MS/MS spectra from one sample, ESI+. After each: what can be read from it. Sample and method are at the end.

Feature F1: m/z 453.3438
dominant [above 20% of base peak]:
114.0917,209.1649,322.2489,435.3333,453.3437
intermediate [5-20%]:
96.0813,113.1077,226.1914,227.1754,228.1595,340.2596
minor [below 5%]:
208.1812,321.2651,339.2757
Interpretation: The ion is C24H45N4O4+. Class: Lactams. Elutes at 4.4 min.
Fragment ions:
453.3437: C24H45N4O4+ (precursor)
435.3333: C24H43N4O3+ loss of H2O
339.2757: C18H35N4O2+
228.1595: C12H22NO3+
227.1754: C12H23N2O2+
226.1914: C12H24N3O+
209.1649: C12H21N2O+
114.0917: C6H12NO+
113.1077: C6H13N2+
96.0813: C6H10N+

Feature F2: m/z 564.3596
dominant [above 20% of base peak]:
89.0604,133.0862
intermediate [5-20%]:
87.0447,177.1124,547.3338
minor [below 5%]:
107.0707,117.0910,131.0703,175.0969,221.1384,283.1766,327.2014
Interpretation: C24H50O13, seen as [M+NH4]+. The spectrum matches dodecaethylene glycol, OCCOCCOCCOCCOCCOCCOCCOCCOCCOCCOCCOCCO (MSI level 2). Compound class: Organic oxygen compounds > Organooxygen compounds. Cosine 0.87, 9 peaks. Elutes at 4.5 min.
Fragment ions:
547.3338: C24H51O13+ loss of NH3
221.1384: C10H21O5+ (*CCOCCOCCOCCOCCO)
177.1124: C8H17O4+ (*CCOCCOCCOCCO)
175.0969: C8H15O4+
131.0703: C6H11O3+
117.0910: C6H13O2+
89.0604: C4H9O2+ (*CCOCCO)
87.0447: C4H7O2+

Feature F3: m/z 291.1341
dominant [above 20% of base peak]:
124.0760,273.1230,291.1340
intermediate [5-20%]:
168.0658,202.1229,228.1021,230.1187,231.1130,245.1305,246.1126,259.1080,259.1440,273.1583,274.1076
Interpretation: The ion is C15H19N2O4+. Elutes at 4.1 min.
Fragment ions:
291.1340: C15H19N2O4+ (precursor)
274.1076: C15H16NO4+ loss of NH3
259.1080: C14H15N2O3+ loss of CH4O
246.1126: C14H16NO3+ loss of CH3NO
231.1130: C13H15N2O2+ loss of C2H4O2
230.1187: C14H16NO2+ loss of CH3NO2
228.1021: C14H14NO2+ loss of CH5NO2
202.1229: C13H16NO+ loss of C2H3NO3
168.0658: C8H10NO3+
124.0760: C7H10NO+

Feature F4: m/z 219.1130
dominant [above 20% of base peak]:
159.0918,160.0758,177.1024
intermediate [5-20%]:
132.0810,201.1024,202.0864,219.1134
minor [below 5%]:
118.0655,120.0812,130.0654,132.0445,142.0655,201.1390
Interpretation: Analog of C5:0 Serotonin (CCCCC(=O)NCCc1c[nH]c2ccc(O)cc12); mass difference -42.0470, -C3H6. Likely C12H14N2O2, observed as [M+H]+. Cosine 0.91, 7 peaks. Elutes at 3.9 min.
Fragment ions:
219.1134: C12H15N2O2+ (precursor)
202.0864: C12H12NO2+ loss of NH3
201.1024: C12H13N2O+ loss of H2O
177.1024: C10H13N2O+ loss of C2H2O
160.0758: C10H10NO+ loss of C2H5NO
159.0918: C10H11N2+ loss of C2H4O2
132.0810: C9H10N+ loss of C3H5NO2
132.0445: C8H6NO+ loss of C4H9NO

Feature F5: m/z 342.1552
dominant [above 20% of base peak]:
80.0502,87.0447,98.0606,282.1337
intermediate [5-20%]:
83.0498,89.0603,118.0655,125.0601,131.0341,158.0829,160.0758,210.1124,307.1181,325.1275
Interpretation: The ion is C16H24NO7+. Elutes at 3.9 min.
Fragment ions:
307.1181: C16H19O6+ loss of H2O + NH3
282.1337: C14H20NO5+ loss of C2H4O2
210.1124: C11H16NO3+
160.0758: C10H10NO+
131.0341: C5H7O4+
125.0601: C7H9O2+
118.0655: C8H8N+
98.0606: C5H8NO+
89.0603: C4H9O2+
87.0447: C4H7O2+
83.0498: C5H7O+
80.0502: C5H6N+

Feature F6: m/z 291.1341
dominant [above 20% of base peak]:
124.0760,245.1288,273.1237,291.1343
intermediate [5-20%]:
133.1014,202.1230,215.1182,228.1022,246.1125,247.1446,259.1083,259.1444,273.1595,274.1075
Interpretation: The ion is C15H19N2O4+. Elutes at 3.9 min.
Fragment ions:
291.1343: C15H19N2O4+ (precursor)
274.1075: C15H16NO4+ loss of NH3
273.1237: C15H17N2O3+ loss of H2O
259.1083: C14H15N2O3+ loss of CH4O
247.1446: C14H19N2O2+ loss of CO2
246.1125: C14H16NO3+ loss of CH3NO
245.1288: C14H17N2O2+ loss of CH2O2
228.1022: C14H14NO2+ loss of CH5NO2
215.1182: C13H15N2O+ loss of C2H4O3
202.1230: C13H16NO+ loss of C2H3NO3
124.0760: C7H10NO+

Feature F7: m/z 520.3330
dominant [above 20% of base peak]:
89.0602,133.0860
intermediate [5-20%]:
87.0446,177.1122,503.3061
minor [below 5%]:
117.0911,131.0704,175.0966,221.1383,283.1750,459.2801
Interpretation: undecaethylene glycol, C22H46O12, [M+NH4]+, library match (level 2). SMILES OCCOCCOCCOCCOCCOCCOCCOCCOCCOCCOCCO. (Organooxygen compounds). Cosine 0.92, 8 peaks. Elutes at 4.3 min.
Fragment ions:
221.1383: C10H21O5+ (*CCOCCOCCOCCOCCO)
177.1122: C8H17O4+ (*CCOCCOCCOCCO)
175.0966: C8H15O4+
131.0704: C6H11O3+
89.0602: C4H9O2+ (*CCOCCO)
87.0446: C4H7O2+

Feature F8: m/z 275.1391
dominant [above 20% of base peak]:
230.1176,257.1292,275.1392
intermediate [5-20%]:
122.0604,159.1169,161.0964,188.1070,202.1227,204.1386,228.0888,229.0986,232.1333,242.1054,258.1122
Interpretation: The ion is C15H19N2O3+. Elutes at 4.2 min.
Fragment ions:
275.1392: C15H19N2O3+ (precursor)
257.1292: C15H17N2O2+ loss of H2O
242.1054: C14H14N2O2+•
232.1333: C14H18NO2+ loss of HNCO
230.1176: C14H16NO2+ loss of CH3NO
229.0986: C13H13N2O2+ loss of C2H6O
204.1386: C13H18NO+ loss of C2HNO2
202.1227: C13H16NO+ loss of C2H3NO2
188.1070: C12H14NO+ loss of C3H5NO2
161.0964: C11H13O+
159.1169: C12H15+
122.0604: C7H8NO+

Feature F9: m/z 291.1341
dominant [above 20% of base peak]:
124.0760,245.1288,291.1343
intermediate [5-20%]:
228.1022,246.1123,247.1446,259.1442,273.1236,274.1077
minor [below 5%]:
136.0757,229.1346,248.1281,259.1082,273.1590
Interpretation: The ion is C15H19N2O4+. Elutes at 4.0 min.
Fragment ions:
291.1343: C15H19N2O4+ (precursor)
274.1077: C15H16NO4+ loss of NH3
273.1236: C15H17N2O3+ loss of H2O
259.1082: C14H15N2O3+ loss of CH4O
248.1281: C14H18NO3+ loss of HNCO
247.1446: C14H19N2O2+ loss of CO2
245.1288: C14H17N2O2+ loss of CH2O2
229.1346: C14H17N2O+ loss of CH2O3
228.1022: C14H14NO2+ loss of CH5NO2
136.0757: C8H10NO+
124.0760: C7H10NO+

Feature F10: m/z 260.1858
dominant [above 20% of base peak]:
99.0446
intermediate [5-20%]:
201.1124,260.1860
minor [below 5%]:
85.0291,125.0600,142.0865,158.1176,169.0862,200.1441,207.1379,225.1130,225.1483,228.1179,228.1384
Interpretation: The ion is C13H26NO4+. Elutes at 4.4 min.
Fragment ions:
260.1860: C13H26NO4+ (precursor)
201.1124: C10H17O4+ loss of C3H9N
99.0446: C5H7O2+
Ranked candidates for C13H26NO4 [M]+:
[4-carboxy-3-(3-methylbutanoyloxy)butyl]-trimethylazanium, CC(C)CC(=O)OC(CC[N+](C)(C)C)CC(=O)O: 0.08
(4-carboxy-3-pentanoyloxybutyl)-trimethylazanium, CCCCC(=O)OC(CC[N+](C)(C)C)CC(=O)O: 0.05
none of these: 0.87

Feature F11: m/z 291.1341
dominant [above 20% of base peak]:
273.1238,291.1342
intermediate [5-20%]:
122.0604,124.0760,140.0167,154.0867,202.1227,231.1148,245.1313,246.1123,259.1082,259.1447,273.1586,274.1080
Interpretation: The ion is C15H19N2O4+. Elutes at 4.3 min.
Fragment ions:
291.1342: C15H19N2O4+ (precursor)
274.1080: C15H16NO4+ loss of NH3
273.1238: C15H17N2O3+ loss of H2O
259.1082: C14H15N2O3+ loss of CH4O
202.1227: C13H16NO+ loss of C2H3NO3
154.0867: C8H12NO2+
124.0760: C7H10NO+
122.0604: C7H8NO+

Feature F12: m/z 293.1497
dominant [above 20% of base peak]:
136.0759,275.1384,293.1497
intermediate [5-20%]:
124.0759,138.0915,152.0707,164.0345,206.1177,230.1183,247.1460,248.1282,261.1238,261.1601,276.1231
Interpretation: The ion is C15H21N2O4+. Elutes at 4.4 min.
Fragment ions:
293.1497: C15H21N2O4+ (precursor)
276.1231: C15H18NO4+ loss of NH3
261.1238: C14H17N2O3+ loss of CH4O
248.1282: C14H18NO3+ loss of CH3NO
230.1183: C14H16NO2+ loss of CH5NO2
206.1177: C12H16NO2+ loss of C3H5NO2
164.0345: C8H6NO3+
152.0707: C8H10NO2+
138.0915: C8H12NO+
136.0759: C8H10NO+
124.0759: C7H10NO+
Ranked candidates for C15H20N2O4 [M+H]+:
Bripiodionen, CC(C)C1OC(=C2C(=O)C(CC(N)=O)N=C2O)C=CC1C: 0.30
Epiderstatin, CC1CC(C)C(O)=NC1=CC(=O)CC1CC(=O)N=C(O)C1: 0.21
CC1CC(C)C(O)=C(C(=N)CC2CC(=O)NC(=O)C2)C1=O: 0.05
CC1(C)CC(=O)C(C(=N)CC2CC(=O)NC(=O)C2)=C(O)C1: 0.04
none of these: 0.40

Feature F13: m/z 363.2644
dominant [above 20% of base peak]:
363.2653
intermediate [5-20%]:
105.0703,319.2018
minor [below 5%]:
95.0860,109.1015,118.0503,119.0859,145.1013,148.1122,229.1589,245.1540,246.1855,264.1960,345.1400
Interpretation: Ion formula probably C21H35N2O3+. Elutes at 4.1 min.
Fragment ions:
363.2653: C21H35N2O3+ (precursor)
319.2018: C18H27N2O3+ loss of C3H8
264.1960: C16H26NO2+ loss of C5H9NO
246.1855: C16H24NO+
245.1540: C16H21O2+
229.1589: C16H21O+
148.1122: C10H14N+
119.0859: C9H11+
118.0503: C4H8NO3+
109.1015: C8H13+
105.0703: C8H9+
95.0860: C7H11+

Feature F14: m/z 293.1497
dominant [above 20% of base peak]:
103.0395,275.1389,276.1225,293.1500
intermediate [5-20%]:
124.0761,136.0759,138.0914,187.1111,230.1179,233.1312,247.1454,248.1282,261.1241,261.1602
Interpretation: The ion is C15H21N2O4+. Elutes at 4.3 min.
Fragment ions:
293.1500: C15H21N2O4+ (precursor)
261.1241: C14H17N2O3+ loss of CH4O
248.1282: C14H18NO3+ loss of CH3NO
247.1454: C14H19N2O2+ loss of CH2O2
230.1179: C14H16NO2+ loss of CH5NO2
138.0914: C8H12NO+
136.0759: C8H10NO+
124.0761: C7H10NO+
103.0395: C4H7O3+
Ranked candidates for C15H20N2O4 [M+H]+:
Bripiodionen, CC(C)C1OC(=C2C(=O)C(CC(N)=O)N=C2O)C=CC1C: 0.08
Epiderstatin, CC1CC(C)C(O)=NC1=CC(=O)CC1CC(=O)N=C(O)C1: 0.04
none of these: 0.88

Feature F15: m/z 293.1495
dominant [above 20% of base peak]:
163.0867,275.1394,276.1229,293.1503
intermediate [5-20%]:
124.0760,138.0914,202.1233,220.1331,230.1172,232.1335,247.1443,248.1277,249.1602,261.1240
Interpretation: The ion is C15H21N2O4+. Elutes at 4.1 min.
Fragment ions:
293.1503: C15H21N2O4+ (precursor)
275.1394: C15H19N2O3+ loss of H2O
261.1240: C14H17N2O3+ loss of CH4O
249.1602: C14H21N2O2+ loss of CO2
247.1443: C14H19N2O2+ loss of CH2O2
232.1335: C14H18NO2+ loss of CH3NO2
220.1331: C13H18NO2+ loss of C2H3NO2
202.1233: C13H16NO+ loss of C2H5NO3
163.0867: C9H11N2O+
138.0914: C8H12NO+
124.0760: C7H10NO+

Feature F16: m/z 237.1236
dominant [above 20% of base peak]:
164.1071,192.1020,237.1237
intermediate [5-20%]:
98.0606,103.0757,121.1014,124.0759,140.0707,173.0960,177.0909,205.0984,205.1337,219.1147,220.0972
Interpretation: The ion is C12H17N2O3+. Elutes at 4.0 min.
Fragment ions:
237.1237: C12H17N2O3+ (precursor)
220.0972: C12H14NO3+ loss of NH3
205.0984: C11H13N2O2+ loss of CH4O
192.1020: C11H14NO2+ loss of CH3NO
177.0909: C11H13O2+ loss of CH4N2O
164.1071: C10H14NO+ loss of C2H3NO2
140.0707: C7H10NO2+ loss of C5H7NO
124.0759: C7H10NO+
103.0757: C5H11O2+
98.0606: C5H8NO+

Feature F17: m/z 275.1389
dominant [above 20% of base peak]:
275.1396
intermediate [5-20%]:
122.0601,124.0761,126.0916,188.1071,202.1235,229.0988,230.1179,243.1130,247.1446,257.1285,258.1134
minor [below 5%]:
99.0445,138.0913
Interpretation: Ion formula probably C15H19N2O3+. Elutes at 4.3 min.
Fragment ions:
275.1396: C15H19N2O3+ (precursor)
258.1134: C15H16NO3+ loss of NH3
257.1285: C15H17N2O2+ loss of H2O
247.1446: C14H19N2O2+ loss of CO
243.1130: C14H15N2O2+ loss of CH4O
230.1179: C14H16NO2+ loss of CH3NO
229.0988: C13H13N2O2+ loss of C2H6O
202.1235: C13H16NO+ loss of C2H3NO2
188.1071: C12H14NO+ loss of C3H5NO2
138.0913: C8H12NO+
126.0916: C7H12NO+
124.0761: C7H10NO+
122.0601: C7H8NO+
99.0445: C5H7O2+

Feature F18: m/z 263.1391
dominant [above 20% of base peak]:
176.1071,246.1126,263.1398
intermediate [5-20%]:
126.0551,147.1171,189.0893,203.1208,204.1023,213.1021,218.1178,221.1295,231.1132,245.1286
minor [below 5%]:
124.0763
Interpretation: The ion is C14H19N2O3+. Elutes at 4.2 min.
Fragment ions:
263.1398: C14H19N2O3+ (precursor)
246.1126: C14H16NO3+ loss of NH3
245.1286: C14H17N2O2+ loss of H2O
231.1132: C13H15N2O2+ loss of CH4O
221.1295: C12H17N2O2+ loss of C2H2O
218.1178: C13H16NO2+ loss of CH3NO
213.1021: C13H13N2O+ loss of CH6O2
204.1023: C12H14NO2+ loss of C2H5NO
176.1071: C11H14NO+ loss of C3H5NO2
147.1171: C11H15+
126.0551: C6H8NO2+
124.0763: C7H10NO+

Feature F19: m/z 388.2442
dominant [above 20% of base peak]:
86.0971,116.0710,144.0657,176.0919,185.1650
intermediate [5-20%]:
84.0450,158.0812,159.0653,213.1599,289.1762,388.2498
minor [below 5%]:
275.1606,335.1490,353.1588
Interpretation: C18H34N3O6+; most likely C18H33N3O6 as [M+H]+. No structure assigned. Class: Polypeptides. Elutes at 4.5 min.
Fragment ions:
388.2498: C18H34N3O6+ (precursor)
289.1762: C13H25N2O5+ loss of C5H9NO
275.1606: C12H23N2O5+
213.1599: C11H21N2O2+
185.1650: C10H21N2O+
176.0919: C7H14NO4+
159.0653: C7H11O4+
158.0812: C7H12NO3+
144.0657: C6H10NO3+
116.0710: C5H10NO2+
86.0971: C5H12N+
84.0450: C4H6NO+

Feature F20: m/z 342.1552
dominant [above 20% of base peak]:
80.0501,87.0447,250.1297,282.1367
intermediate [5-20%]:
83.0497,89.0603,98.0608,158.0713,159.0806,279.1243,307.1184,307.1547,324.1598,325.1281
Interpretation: The ion is C16H24NO7+. Elutes at 4.0 min.
Fragment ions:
307.1184: C16H19O6+ loss of H2O + NH3
279.1243: C15H19O5+ loss of CH5NO2
250.1297: C10H20NO6+ loss of C6H4O
159.0806: C11H11O+
89.0603: C4H9O2+
87.0447: C4H7O2+
83.0497: C5H7O+

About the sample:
Source given for the study: environmental samples
Instrument: Q Exactive
Preparation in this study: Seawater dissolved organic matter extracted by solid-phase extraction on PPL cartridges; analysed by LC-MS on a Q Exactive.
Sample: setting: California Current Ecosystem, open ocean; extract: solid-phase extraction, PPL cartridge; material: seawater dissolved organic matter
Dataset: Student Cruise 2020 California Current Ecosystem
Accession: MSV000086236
